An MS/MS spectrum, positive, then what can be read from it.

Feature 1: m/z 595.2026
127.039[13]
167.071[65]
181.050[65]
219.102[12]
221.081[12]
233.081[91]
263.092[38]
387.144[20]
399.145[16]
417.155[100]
Ion C28H35O14+, likely [M+H]+ of C28H34O14; structure open. (p = 0.95). tR 4.5 min.
Assigned peaks: 127.039 C6H7O3+; 167.071 C9H11O3+; 181.050 C9H9O4+; 219.102 C13H15O3+; 221.081 C12H13O4+; 233.081 C13H13O4+; 263.092 C14H15O5+; 387.144 C21H23O7+; 399.145 C22H23O7+; 417.155 C22H25O8+

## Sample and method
Organism: Penstemon hirsutus
Instrument: Orbitrap Fusion
Material: stem
Setting: botanical garden, adult live plants
Study: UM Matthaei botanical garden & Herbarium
